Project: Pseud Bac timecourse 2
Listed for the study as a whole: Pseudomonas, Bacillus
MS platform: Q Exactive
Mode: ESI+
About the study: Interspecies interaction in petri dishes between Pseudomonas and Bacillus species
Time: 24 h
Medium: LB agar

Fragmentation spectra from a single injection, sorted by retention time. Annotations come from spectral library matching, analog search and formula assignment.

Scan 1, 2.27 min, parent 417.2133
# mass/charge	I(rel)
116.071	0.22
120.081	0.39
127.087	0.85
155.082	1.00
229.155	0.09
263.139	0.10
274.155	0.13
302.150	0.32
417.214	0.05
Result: Likely formula C21H28N4O5 ([M+H]+, ion C21H29N4O5+). Likely class: Polypeptides. Estimated probability 0.99.
Peaks: 417.214 C21H29N4O5+ precursor; 302.150 C16H20N3O3+ loss of C5H9NO2; 274.155 C15H20N3O2+ loss of C6H9NO3; 263.139 C14H19N2O3+ loss of C7H10N2O2; 229.155 C11H21N2O3+ loss of C10H8N2O2; 155.082 C7H11N2O2+; 127.087 C6H11N2O+; 120.081 C8H10N+; 116.071 C5H10NO2+
Possible structures for C21H28N4O5 [M+H]+ (probability): 0.21 NCC(=O)N1CCCC1C(=O)NC(Cc1ccccc1)C(=O)N1CCCC1C(=O)O (in silico); 0.79 something else

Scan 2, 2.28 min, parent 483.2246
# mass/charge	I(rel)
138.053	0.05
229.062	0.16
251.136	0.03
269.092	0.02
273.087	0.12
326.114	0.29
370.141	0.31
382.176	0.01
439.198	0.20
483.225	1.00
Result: Likely formula C20H36N4O6S ([M+Na]+, ion C20H36N4NaO6S+). Likely class: Carboxylic acids and derivatives. Estimated probability 0.99.
Peaks: 483.225 C20H36N4NaO6S+ precursor; 439.198 C18H32N4NaO5S+ loss of C2H4O; 382.176 C16H29N3NaO4S+ loss of C4H7NO2; 370.141 C14H25N3NaO5S+ loss of C6H11NO; 326.114 C12H21N3NaO4S+ loss of C8H15NO2; 251.136 C11H20N2NaO3+; 138.053 C5H9NNaO2+
Possible structures for C20H36N4O6S [M+Na]+ (probability): 0.06 CSCCC(NC(=O)C(N)C(C)O)C(=O)N1CCCC1C(=O)NC(CC(C)C)C(=O)O (in silico); 0.05 CCC(C)C(NC(=O)C1CCCN1C(=O)C(CCSC)NC(=O)C(N)C(C)O)C(=O)O (in silico); 0.89 something else

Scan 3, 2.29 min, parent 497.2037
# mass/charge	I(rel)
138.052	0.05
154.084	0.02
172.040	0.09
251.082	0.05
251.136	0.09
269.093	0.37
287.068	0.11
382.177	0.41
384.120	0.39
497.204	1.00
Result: Likely formula C20H34N4O7S ([M+Na]+, ion C20H34N4NaO7S+). Estimated probability 0.99.
Peaks: 497.204 C20H34N4NaO7S+ precursor; 384.120 C14H23N3NaO6S+ loss of C6H11NO; 382.177 C16H29N3NaO4S+ loss of C4H5NO3; 251.136 C11H20N2NaO3+; 172.040 C5H11NNaO2S+; 154.084 C6H13NNaO2+; 138.052 C5H9NNaO2+
Possible structures for C20H34N4O7S [M+Na]+ (probability): 0.08 CCC(C)C(NC(=O)C1CCCN1C(=O)C(CCSC)NC(=O)C(N)CC(=O)O)C(=O)O (in silico); 0.06 CSCCC(NC(=O)C(N)CC(=O)O)C(=O)N1CCCC1C(=O)NC(CC(C)C)C(=O)O (in silico); 0.86 something else

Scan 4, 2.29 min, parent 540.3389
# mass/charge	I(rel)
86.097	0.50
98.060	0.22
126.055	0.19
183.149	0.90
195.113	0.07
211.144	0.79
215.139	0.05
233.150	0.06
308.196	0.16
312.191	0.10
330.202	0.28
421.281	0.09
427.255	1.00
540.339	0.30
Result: Likely formula C26H45N5O7 ([M+H]+, ion C26H46N5O7+). Likely class: Polypeptides. Estimated probability 1.00.
Peaks: 540.339 C26H46N5O7+ precursor; 427.255 C20H35N4O6+ loss of C6H11NO; 421.281 C22H37N4O4+ loss of C4H9NO3; 330.202 C15H28N3O5+; 312.191 C15H26N3O4+; 308.196 C16H26N3O3+; 233.150 C10H21N2O4+; 215.139 C10H19N2O3+; 211.144 C11H19N2O2+; 195.113 C10H15N2O2+; 183.149 C10H19N2O+; 126.055 C6H8NO2+; 98.060 C5H8NO+; 86.097 C5H12N+
Possible structures for C26H45N5O7 [M+H]+ (probability): 0.46 CCC(C)C(N)C(=O)N1CCCC1C(=O)N1CCCC1C(=O)NC(CC(C)C)C(=O)NC(C(=O)O)C(C)O; 0.04 CCC(C)C(N)C(=O)N1CCCC1C(=O)N1CCCC1C(=O)NC(C(=O)NC(C(=O)O)C(C)O)C(C)CC (in silico); 0.03 CC(C)CC(N)C(=O)N1CCCC1C(=O)N1CCCC1C(=O)NC(CC(C)C)C(=O)NC(C(=O)O)C(C)O (in silico); 0.47 something else

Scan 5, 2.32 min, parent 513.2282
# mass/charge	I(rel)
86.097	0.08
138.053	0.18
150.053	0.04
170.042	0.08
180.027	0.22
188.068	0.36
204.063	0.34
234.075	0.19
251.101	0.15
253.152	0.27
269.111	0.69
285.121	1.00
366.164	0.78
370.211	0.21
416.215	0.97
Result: Not annotated.

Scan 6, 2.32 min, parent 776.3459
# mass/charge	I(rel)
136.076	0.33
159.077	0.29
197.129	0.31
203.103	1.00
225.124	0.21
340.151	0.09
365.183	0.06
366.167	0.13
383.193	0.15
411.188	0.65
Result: Composition C35H50N7O13+; not identified further. Estimated probability 0.97.
Peaks: 411.188 C18H27N4O7+; 383.193 C17H27N4O6+; 365.183 C17H25N4O5+; 225.124 C11H17N2O3+; 203.103 C8H15N2O4+; 197.129 C10H17N2O2+; 159.077 C6H11N2O3+; 136.076 C8H10NO+

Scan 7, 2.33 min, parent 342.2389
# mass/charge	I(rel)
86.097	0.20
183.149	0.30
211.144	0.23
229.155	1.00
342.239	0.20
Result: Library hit: diprotin A; C17H31N3O4; [M+H]+; NC(C(=O)N1CCCC1C(=O)NC(C(=O)O)C(C)CC)C(C)CC. A positional isomer or stereoisomer could give the same spectrum. Compound class: Carboxylic acids and derivatives.
Peaks: 342.239 C17H32N3O4+ precursor; 229.155 C11H21N2O3+ loss of C6H11NO; 211.144 C11H19N2O2+ loss of C6H13NO2; 183.149 C10H19N2O+ loss of C7H13NO3; 86.097 C5H12N+

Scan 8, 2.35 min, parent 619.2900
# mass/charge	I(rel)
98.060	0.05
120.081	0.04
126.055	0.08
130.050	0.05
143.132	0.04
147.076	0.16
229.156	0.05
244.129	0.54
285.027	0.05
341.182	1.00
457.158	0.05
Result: Likely formula C29H42N6O7S ([M+H]+, ion C29H43N6O7S+). Estimated probability 0.96.
Peaks: 457.158 C27H25N2O3S+ loss of C2H18N4O4; 341.182 C15H25N4O5+; 244.129 C10H18N3O4+; 147.076 C5H11N2O3+; 130.050 C5H8NO3+; 126.055 C6H8NO2+; 120.081 C8H10N+; 98.060 C5H8NO+
Possible structures for C29H42N6O7S [M+H]+ (probability): 0.22 CSCCC(N)C(=O)NC(Cc1ccccc1)C(=O)N1CCCC1C(=O)N1CCCC1C(=O)NC(CCC(N)=O)C(=O)O (in silico); 0.78 something else

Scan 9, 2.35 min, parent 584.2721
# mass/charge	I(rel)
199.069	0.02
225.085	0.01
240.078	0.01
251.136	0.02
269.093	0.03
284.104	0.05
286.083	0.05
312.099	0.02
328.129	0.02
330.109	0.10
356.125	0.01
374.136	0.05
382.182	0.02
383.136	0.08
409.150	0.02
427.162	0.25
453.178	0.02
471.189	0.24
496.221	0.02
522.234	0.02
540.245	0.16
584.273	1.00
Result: Likely formula C24H43N5O8S ([M+Na]+, ion C24H43N5NaO8S+). Estimated probability 0.99.
Peaks: 584.273 C24H43N5NaO8S+ precursor; 540.245 C22H39N5NaO7S+ loss of C2H4O; 522.234 C22H37N5NaO6S+ loss of C2H6O2; 496.221 C20H35N5NaO6S+ loss of C4H8O2; 471.189 C18H32N4NaO7S+ loss of C6H11NO; 453.178 C18H30N4NaO6S+ loss of C6H13NO2; 427.162 C16H28N4NaO6S+ loss of C8H15NO2; 409.150 C16H26N4NaO5S+ loss of C8H17NO3; 383.136 C14H24N4NaO5S+; 356.125 C13H23N3NaO5S+; 330.109 C11H21N3NaO5S+; 251.136 C11H20N2NaO3+; 225.085 C8H14N2NaO4+; 199.069 C6H12N2NaO4+

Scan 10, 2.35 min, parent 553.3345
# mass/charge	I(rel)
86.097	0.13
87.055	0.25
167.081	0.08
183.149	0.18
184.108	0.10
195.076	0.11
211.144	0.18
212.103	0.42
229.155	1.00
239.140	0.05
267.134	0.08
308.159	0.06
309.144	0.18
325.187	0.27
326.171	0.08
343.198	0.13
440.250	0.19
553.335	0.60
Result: Likely formula C26H44N6O7 ([M+H]+, ion C26H45N6O7+). Estimated probability 0.98.
Peaks: 553.335 C26H45N6O7+ precursor; 440.250 C20H34N5O6+ loss of C6H11NO; 343.198 C15H27N4O5+; 326.171 C15H24N3O5+; 325.187 C15H25N4O4+; 309.144 C15H21N2O5+; 229.155 C11H21N2O3+; 212.103 C9H14N3O3+; 211.144 C11H19N2O2+; 195.076 C9H11N2O3+; 184.108 C8H14N3O2+; 183.149 C10H19N2O+; 167.081 C8H11N2O2+; 87.055 C3H7N2O+; 86.097 C5H12N+

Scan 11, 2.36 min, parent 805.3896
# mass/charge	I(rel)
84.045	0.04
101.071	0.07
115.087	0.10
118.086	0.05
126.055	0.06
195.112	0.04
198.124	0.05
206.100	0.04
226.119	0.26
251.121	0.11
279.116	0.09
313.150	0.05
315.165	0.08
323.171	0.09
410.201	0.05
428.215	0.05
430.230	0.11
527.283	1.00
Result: Likely formula C37H56N8O10S ([M+H]+, ion C37H57N8O10S+). Estimated probability 0.93.
Peaks: 323.171 C15H23N4O4+; 226.119 C10H16N3O3+; 198.124 C9H16N3O2+; 195.112 C10H15N2O2+; 126.055 C6H8NO2+; 118.086 C5H12NO2+; 115.087 C5H11N2O+; 101.071 C4H9N2O+; 84.045 C4H6NO+
Possible structures for C37H56N8O10S [M+H]+ (probability): 0.19 CSCCC(N)C(=O)NC(Cc1ccccc1)C(=O)N1CCCC1C(=O)N1CCCC1C(=O)NC(CCC(N)=O)C(=O)NC(CO)C(=O)NC(C(=O)O)C(C)C (in silico); 0.81 something else

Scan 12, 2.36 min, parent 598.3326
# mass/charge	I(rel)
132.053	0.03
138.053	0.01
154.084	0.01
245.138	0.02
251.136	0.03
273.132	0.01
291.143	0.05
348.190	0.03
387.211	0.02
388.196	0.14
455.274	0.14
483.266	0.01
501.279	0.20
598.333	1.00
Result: Likely formula C28H45N7O6 ([M+Na]+, ion C28H45N7NaO6+). Likely class: Polypeptides. Estimated probability 1.00.
Peaks: 598.333 C28H45N7NaO6+ precursor; 501.279 C23H38N6NaO5+ loss of C5H7NO; 455.274 C22H36N6NaO3+ loss of C6H9NO3; 388.196 C17H27N5NaO4+; 387.211 C17H28N6NaO3+; 291.143 C12H20N4NaO3+; 273.132 C12H18N4NaO2+; 251.136 C11H20N2NaO3+; 132.053 C5H7N3Na+
Possible structures for C28H45N7O6 [M+Na]+ (probability): 0.30 CC(C)CC(NC(=O)C1CCCN1C(=O)C(CC(C)C)NC(=O)C(N)Cc1cnc[nH]1)C(=O)N1CCCC1C(=O)O; 0.04 CCC(C)C(NC(=O)C1CCCN1C(=O)C(NC(=O)C(N)Cc1cnc[nH]1)C(C)CC)C(=O)N1CCCC1C(=O)O (in silico); 0.66 something else

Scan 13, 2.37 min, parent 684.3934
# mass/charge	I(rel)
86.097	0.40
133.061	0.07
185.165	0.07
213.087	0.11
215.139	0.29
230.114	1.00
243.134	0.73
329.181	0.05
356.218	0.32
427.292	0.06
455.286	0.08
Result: Likely formula C31H53N7O10 ([M+H]+, ion C31H54N7O10+). Likely class: Carboxylic acids and derivatives. Estimated probability 0.97.
Peaks: 427.292 C21H39N4O5+; 243.134 C11H19N2O4+; 230.114 C9H16N3O4+; 215.139 C10H19N2O3+; 213.087 C9H13N2O4+; 185.165 C10H21N2O+; 133.061 C4H9N2O3+; 86.097 C5H12N+

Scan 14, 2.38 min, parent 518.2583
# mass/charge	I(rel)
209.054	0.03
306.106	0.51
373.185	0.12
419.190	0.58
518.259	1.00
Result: Likely formula C23H37N5O7 ([M+Na]+, ion C23H37N5NaO7+). Likely class: Polypeptides. Estimated probability 0.98.
Peaks: 518.259 C23H37N5NaO7+ precursor; 419.190 C18H28N4NaO6+ loss of C5H9NO; 373.185 C17H26N4NaO4+ loss of C6H11NO3; 306.106 C12H17N3NaO5+; 209.054 C7H10N2NaO4+
Possible structures for C23H37N5O7 [M+Na]+ (probability): 0.15 CCC(C)C(NC(=O)C1CCCN1C(=O)CNC(=O)C1CCC(=O)N1)C(=O)NC(C(=O)O)C(C)C (in silico); 0.07 CC(C)CC(NC(=O)C1CCCN1C(=O)CNC(=O)C1CCC(=O)N1)C(=O)NC(C(=O)O)C(C)C (in silico); 0.78 something else

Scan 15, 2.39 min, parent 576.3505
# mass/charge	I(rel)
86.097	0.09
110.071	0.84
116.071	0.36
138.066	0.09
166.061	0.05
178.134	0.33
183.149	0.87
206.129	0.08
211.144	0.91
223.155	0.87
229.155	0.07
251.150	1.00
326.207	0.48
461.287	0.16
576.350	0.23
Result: Likely formula C28H45N7O6 ([M+H]+, ion C28H46N7O6+). Likely class: Polypeptides. Estimated probability 1.00.
Peaks: 576.350 C28H46N7O6+ precursor; 461.287 C23H37N6O4+ loss of C5H9NO2; 326.207 C16H28N3O4+; 251.150 C12H19N4O2+; 229.155 C11H21N2O3+; 223.155 C11H19N4O+; 211.144 C11H19N2O2+; 206.129 C11H16N3O+; 183.149 C10H19N2O+; 178.134 C10H16N3+; 166.061 C7H8N3O2+; 138.066 C6H8N3O+; 116.071 C5H10NO2+; 110.071 C5H8N3+; 86.097 C5H12N+
Possible structures for C28H45N7O6 [M+H]+ (probability): 0.30 CC(C)CC(NC(=O)C1CCCN1C(=O)C(CC(C)C)NC(=O)C(N)Cc1cnc[nH]1)C(=O)N1CCCC1C(=O)O; 0.04 CC(C)CC(N)C(=O)NC(Cc1cnc[nH]1)C(=O)N1CCCC1C(=O)NC(CC(C)C)C(=O)N1CCCC1C(=O)O (in silico); 0.66 something else

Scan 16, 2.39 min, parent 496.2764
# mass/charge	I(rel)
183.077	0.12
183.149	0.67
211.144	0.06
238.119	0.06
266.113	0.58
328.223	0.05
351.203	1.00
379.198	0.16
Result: Likely formula C23H37N5O7 ([M+H]+, ion C23H38N5O7+). Likely class: Polypeptides. Estimated probability 0.98.
Peaks: 379.198 C18H27N4O5+ loss of C5H11NO2; 351.203 C17H27N4O4+ loss of C6H11NO3; 328.223 C16H30N3O4+ loss of C7H8N2O3; 266.113 C12H16N3O4+; 238.119 C11H16N3O3+; 211.144 C11H19N2O2+; 183.149 C10H19N2O+; 183.077 C8H11N2O3+
Possible structures for C23H37N5O7 [M+H]+ (probability): 0.15 CCC(C)C(NC(=O)C1CCCN1C(=O)CNC(=O)C1CCC(=O)N1)C(=O)NC(C(=O)O)C(C)C (in silico); 0.04 CC(C)CC(NC(=O)C1CCCN1C(=O)CNC(=O)C1CCC(=O)N1)C(=O)NC(C(=O)O)C(C)C (in silico); 0.81 something else

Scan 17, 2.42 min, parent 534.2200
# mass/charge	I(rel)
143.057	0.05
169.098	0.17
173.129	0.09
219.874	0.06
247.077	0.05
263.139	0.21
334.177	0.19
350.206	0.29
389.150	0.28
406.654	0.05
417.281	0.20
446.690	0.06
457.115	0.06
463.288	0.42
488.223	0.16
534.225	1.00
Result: No annotation.

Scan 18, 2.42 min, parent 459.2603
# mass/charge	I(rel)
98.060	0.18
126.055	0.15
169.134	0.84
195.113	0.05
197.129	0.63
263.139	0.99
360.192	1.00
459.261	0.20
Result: Likely formula C24H34N4O5 ([M+H]+, ion C24H35N4O5+). Likely class: Polypeptides. Estimated probability 0.96.
Peaks: 459.261 C24H35N4O5+ precursor; 360.192 C19H26N3O4+ loss of C5H9NO; 263.139 C14H19N2O3+ loss of C10H16N2O2; 197.129 C10H17N2O2+; 195.113 C10H15N2O2+; 169.134 C9H17N2O+; 126.055 C6H8NO2+; 98.060 C5H8NO+
Possible structures for C24H34N4O5 [M+H]+ (probability): 0.22 CC(C)C(N)C(=O)N1CCCC1C(=O)N1CCCC1C(=O)NC(Cc1ccccc1)C(=O)O (in silico); 0.78 something else

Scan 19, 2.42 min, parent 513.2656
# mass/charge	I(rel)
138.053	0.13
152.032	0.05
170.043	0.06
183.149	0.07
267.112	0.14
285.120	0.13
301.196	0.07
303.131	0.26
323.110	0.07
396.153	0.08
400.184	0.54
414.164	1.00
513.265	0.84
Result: No confident match or formula.

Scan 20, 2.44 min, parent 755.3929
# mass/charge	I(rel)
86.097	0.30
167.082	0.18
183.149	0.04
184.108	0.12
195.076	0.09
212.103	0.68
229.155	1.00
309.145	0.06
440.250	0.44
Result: Likely formula C33H54N8O12 ([M+H]+, ion C33H55N8O12+). Estimated probability 0.95.
Peaks: 309.145 C15H21N2O5+; 229.155 C11H21N2O3+; 212.103 C9H14N3O3+; 195.076 C9H11N2O3+; 184.108 C8H14N3O2+; 183.149 C10H19N2O+; 167.082 C8H11N2O2+; 86.097 C5H12N+

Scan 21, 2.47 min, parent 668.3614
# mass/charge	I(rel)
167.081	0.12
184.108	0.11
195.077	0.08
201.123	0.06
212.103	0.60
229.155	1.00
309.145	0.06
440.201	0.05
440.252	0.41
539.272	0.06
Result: Likely formula C30H49N7O10 ([M+H]+, ion C30H50N7O10+). Likely class: Peptidomimetics. Estimated probability 0.98.
Peaks: 539.272 C25H39N4O9+ loss of C5H11N3O; 229.155 C11H21N2O3+; 212.103 C9H14N3O3+; 201.123 C9H17N2O3+; 195.077 C9H11N2O3+; 184.108 C8H14N3O2+; 167.081 C8H11N2O2+

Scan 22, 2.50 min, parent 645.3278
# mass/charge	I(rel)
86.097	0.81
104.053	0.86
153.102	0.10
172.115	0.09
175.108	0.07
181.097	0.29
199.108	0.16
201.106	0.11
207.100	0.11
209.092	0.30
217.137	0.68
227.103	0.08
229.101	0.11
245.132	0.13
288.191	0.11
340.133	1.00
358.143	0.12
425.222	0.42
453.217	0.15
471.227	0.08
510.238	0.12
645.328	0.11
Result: Likely formula C28H48N6O9S ([M+H]+, ion C28H49N6O9S+). Likely class: Polypeptides. Estimated probability 0.94.
Peaks: 645.328 C28H49N6O9S+ precursor; 510.238 C23H36N5O6S+ loss of C5H13NO3; 471.227 C21H35N4O6S+ loss of C7H14N2O3; 358.143 C15H24N3O5S+; 288.191 C13H26N3O4+; 227.103 C10H15N2O4+; 217.137 C10H21N2OS+; 209.092 C10H13N2O3+; 207.100 C10H13N3O2+•; 201.106 C9H17N2OS+; 199.108 C9H15N2O3+; 181.097 C9H13N2O2+; 175.108 C7H15N2O3+; 172.115 C9H18NS+; 153.102 C8H13N2O+; 104.053 C4H10NS+; 86.097 C5H12N+
Possible structures for C28H48N6O9S [M+H]+ (probability): 0.30 CCC(C)C(NC(=O)C(CCSC)NC(=O)C1CCCN1C(=O)C(N)CCC(=O)O)C(=O)NCC(=O)NC(C(=O)O)C(C)C; 0.06 CSCCC(NC(=O)C1CCCN1C(=O)C(N)CCC(=O)O)C(=O)NC(CC(C)C)C(=O)NCC(=O)NC(C(=O)O)C(C)C (in silico); 0.64 something else

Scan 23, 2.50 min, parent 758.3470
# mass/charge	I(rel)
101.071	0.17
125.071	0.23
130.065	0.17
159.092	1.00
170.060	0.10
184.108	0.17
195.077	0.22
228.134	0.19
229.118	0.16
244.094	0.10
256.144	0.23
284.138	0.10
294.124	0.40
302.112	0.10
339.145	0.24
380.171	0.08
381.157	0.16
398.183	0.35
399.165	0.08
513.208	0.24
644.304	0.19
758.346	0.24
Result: Likely formula C34H47N9O11 ([M+H]+, ion C34H48N9O11+). Likely class: Polypeptides. Estimated probability 0.97.
Peaks: 758.346 C34H48N9O11+ precursor; 644.304 C30H42N7O9+ loss of C4H6N2O2; 339.145 C18H19N4O3+; 294.124 C17H16N3O2+; 284.138 C12H14N9+; 256.144 C15H18N3O+; 229.118 C10H17N2O4+; 228.134 C10H18N3O3+; 195.077 C9H11N2O3+; 184.108 C8H14N3O2+; 170.060 C11H8NO+; 159.092 C10H11N2+; 130.065 C9H8N+; 125.071 C6H9N2O+; 101.071 C4H9N2O+
Possible structures for C34H47N9O11 [M+H]+ (probability): 0.22 CC(C)C(NC(=O)C(CCC(N)=O)NC(=O)C(CC(=O)O)NC(=O)C(Cc1c[nH]c2ccccc12)NC(=O)C1CCCN1C(=O)C(N)CC(N)=O)C(=O)O (in silico); 0.78 something else

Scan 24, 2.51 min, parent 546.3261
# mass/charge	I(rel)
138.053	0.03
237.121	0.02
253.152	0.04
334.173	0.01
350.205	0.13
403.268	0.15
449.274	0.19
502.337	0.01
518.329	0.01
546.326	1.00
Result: Likely formula C26H45N5O6 ([M+Na]+, ion C26H45N5NaO6+). Likely class: Polypeptides. Estimated probability 1.00.
Peaks: 546.326 C26H45N5NaO6+ precursor; 502.337 C25H45N5NaO4+ loss of CO2; 449.274 C21H38N4NaO5+ loss of C5H7NO; 403.268 C20H36N4NaO3+ loss of C6H9NO3; 350.205 C16H29N3NaO4+ loss of C10H16N2O2; 253.152 C11H22N2NaO3+; 237.121 C10H18N2NaO3+; 138.053 C5H9NNaO2+
Possible structures for C26H45N5O6 [M+Na]+ (probability): 0.13 CCC(C)C(N)C(=O)NC(C(=O)N1CCCC1C(=O)NC(C(=O)N1CCCC1C(=O)O)C(C)C)C(C)C (in silico); 0.09 CC(C)CC(NC(=O)C(N)C(C)C)C(=O)N1CCCC1C(=O)NC(C(=O)N1CCCC1C(=O)O)C(C)C; 0.05 CC(C)CC(N)C(=O)NC(C(=O)N1CCCC1C(=O)NC(C(=O)N1CCCC1C(=O)O)C(C)C)C(C)C (in silico); 0.73 something else

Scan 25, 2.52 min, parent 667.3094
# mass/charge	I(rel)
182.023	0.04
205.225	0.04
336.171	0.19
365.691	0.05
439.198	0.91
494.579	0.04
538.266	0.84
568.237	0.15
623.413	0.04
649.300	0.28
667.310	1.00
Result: Likely formula C28H48N6O9S ([M+Na]+, ion C28H48N6NaO9S+). Estimated probability 0.97.
Peaks: 667.310 C28H48N6NaO9S+ precursor; 649.300 C28H46N6NaO8S+ loss of H2O; 538.266 C23H41N5NaO6S+ loss of C5H7NO3
